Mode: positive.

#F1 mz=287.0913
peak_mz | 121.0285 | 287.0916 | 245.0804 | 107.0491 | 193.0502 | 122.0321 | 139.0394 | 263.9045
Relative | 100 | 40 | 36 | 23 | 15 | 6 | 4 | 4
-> C16H14O5, seen as [M+H]+. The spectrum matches licochalcone B, c1(OC)c(C=CC(=O)c2ccc(O)cc2)ccc(O)c1O (MSI level 2). A positional isomer or stereoisomer could give the same spectrum. Class: Linear 1,3-diarylpropanoids. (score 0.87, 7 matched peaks). tR 246 s.
Assigned peaks: m/z 107.0491 C7H7O+; m/z 121.0285 C7H5O2+ from *C(=O)c1ccc(O)cc1; m/z 139.0394 C7H7O3+ from *c1ccc(O)c(O)c1OC; m/z 193.0502 C10H9O4+ from *C(=O)C=Cc1ccc(O)c(O)c1OC; m/z 245.0804 C14H13O4+ loss of C2H2O; m/z 287.0916 precursor

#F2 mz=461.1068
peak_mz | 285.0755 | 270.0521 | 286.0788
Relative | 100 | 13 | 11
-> Ion C22H21O11+, likely [M+H]+ of C22H20O11; structure open. tR 250 s.
Assigned peaks: m/z 270.0521 C15H10O5+•; m/z 285.0755 C16H13O5+

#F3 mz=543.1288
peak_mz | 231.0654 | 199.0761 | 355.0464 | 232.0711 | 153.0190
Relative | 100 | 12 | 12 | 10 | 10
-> [M+H]+ of C30H22O10; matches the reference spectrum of O=C1Oc2cc(O)cc(O)c2C(c2ccc(O)cc2)C1C1C(=O)Oc2cc(O)cc(O)c2C1c1ccc(O)cc1. Compound class: Phenylpropanoids and polyketides / Neoflavonoids. tR 264 s.
Assigned peaks: m/z 153.0190 C7H5O4+; m/z 199.0761 C13H11O2+; m/z 231.0654 C13H11O4+; m/z 355.0464 C18H11O8+

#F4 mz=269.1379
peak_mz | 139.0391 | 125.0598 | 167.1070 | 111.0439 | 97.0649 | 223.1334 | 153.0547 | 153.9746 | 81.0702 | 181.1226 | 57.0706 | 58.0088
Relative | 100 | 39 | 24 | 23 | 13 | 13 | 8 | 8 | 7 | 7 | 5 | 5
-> Composition C14H21O5+; not identified further. tR 275 s.
Assigned peaks: m/z 57.0706 C4H9+; m/z 81.0702 C6H9+; m/z 97.0649 C6H9O+; m/z 111.0439 C6H7O2+; m/z 125.0598 C7H9O2+; m/z 139.0391 C7H7O3+; m/z 153.0547 C8H9O3+; m/z 167.1070 C10H15O2+; m/z 181.1226 C11H17O2+ loss of C3H4O3; m/z 223.1334 C13H19O3+ loss of CH2O2

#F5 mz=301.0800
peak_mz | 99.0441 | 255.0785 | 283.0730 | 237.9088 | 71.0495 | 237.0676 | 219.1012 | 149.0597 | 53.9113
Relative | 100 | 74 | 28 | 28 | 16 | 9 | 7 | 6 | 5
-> Unknown. tR 298 s.

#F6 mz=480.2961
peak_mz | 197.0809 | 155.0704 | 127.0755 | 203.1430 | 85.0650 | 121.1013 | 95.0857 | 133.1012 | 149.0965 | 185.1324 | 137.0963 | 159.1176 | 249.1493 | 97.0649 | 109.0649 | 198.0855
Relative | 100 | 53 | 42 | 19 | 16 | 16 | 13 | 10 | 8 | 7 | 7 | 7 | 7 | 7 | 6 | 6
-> Ion C26H42NO7+, likely [M+NH4]+ of C26H38O7; structure open. Likely class: Pyrans. tR 303 s.
Candidates for C26H38O7 [M+NH4]+, with the chance of each: 11% COc1c(C)c(C(C)(O)C=C(C)C(O)C(C)=CC2(C)OC(C)C3(C)C(C)OC23)oc(=O)c1C (in silico); 89% not listed
Assigned peaks: m/z 85.0650 C5H9O+; m/z 95.0857 C7H11+; m/z 97.0649 C6H9O+; m/z 109.0649 C7H9O+; m/z 121.1013 C9H13+; m/z 127.0755 C7H11O2+; m/z 133.1012 C10H13+; m/z 137.0963 C9H13O+; m/z 149.0965 C10H13O+; m/z 155.0704 C8H11O3+; m/z 159.1176 C12H15+; m/z 185.1324 C14H17+; m/z 197.0809 C10H13O4+; m/z 203.1430 C14H19O+; m/z 249.1493 C15H21O3+

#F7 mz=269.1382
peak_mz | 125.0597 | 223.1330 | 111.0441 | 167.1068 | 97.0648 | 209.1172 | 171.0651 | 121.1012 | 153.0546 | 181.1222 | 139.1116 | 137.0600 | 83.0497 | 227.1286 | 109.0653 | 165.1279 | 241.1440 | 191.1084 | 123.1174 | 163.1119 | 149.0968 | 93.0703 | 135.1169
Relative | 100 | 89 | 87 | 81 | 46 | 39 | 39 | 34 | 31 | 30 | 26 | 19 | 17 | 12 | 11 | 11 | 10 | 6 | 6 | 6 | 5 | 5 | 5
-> Composition C14H21O5+; not identified further. tR 306 s.
Assigned peaks: m/z 83.0497 C5H7O+; m/z 93.0703 C7H9+; m/z 97.0648 C6H9O+; m/z 109.0653 C7H9O+; m/z 111.0441 C6H7O2+; m/z 121.1012 C9H13+; m/z 123.1174 C9H15+; m/z 125.0597 C7H9O2+; m/z 135.1169 C10H15+; m/z 137.0600 C8H9O2+; m/z 139.1116 C9H15O+; m/z 149.0968 C10H13O+; m/z 153.0546 C8H9O3+; m/z 163.1119 C11H15O+; m/z 165.1279 C11H17O+; m/z 167.1068 C10H15O2+; m/z 171.0651 C8H11O4+ loss of C6H10O; m/z 181.1222 C11H17O2+ loss of C3H4O3; m/z 209.1172 C12H17O3+ loss of C2H4O2; m/z 223.1330 C13H19O3+ loss of CH2O2; m/z 227.1286 C12H19O4+ loss of C2H2O; m/z 241.1440 C13H21O4+ loss of CO

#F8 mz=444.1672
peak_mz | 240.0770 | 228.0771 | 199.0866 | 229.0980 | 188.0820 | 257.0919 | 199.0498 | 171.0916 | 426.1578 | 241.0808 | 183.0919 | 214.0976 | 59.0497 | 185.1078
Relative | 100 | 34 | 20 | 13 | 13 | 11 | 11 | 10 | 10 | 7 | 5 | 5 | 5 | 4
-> Ion C24H22N5O4+, likely [M+H]+ of C24H21N5O4; structure open. Likely class: Diazanaphthalenes. tR 323 s.
Assigned peaks: m/z 59.0497 C3H7O+; m/z 171.0916 C11H11N2+; m/z 183.0919 C12H11N2+; m/z 185.1078 C12H13N2+; m/z 188.0820 C10H10N3O+; m/z 199.0498 C11H7N2O2+; m/z 199.0866 C12H11N2O+; m/z 214.0976 C12H12N3O+; m/z 228.0771 C12H10N3O2+; m/z 229.0980 C13H13N2O2+; m/z 240.0770 C13H10N3O2+; m/z 257.0919 C14H13N2O3+; m/z 426.1578 C24H20N5O3+ loss of H2O

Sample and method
Mass spectrometer: Q-Exactive plus
Sample: method: MS1 resolution 17K, TOP4; material: NIH standard mixture; run type: standard; dose: concentration level 3
Project: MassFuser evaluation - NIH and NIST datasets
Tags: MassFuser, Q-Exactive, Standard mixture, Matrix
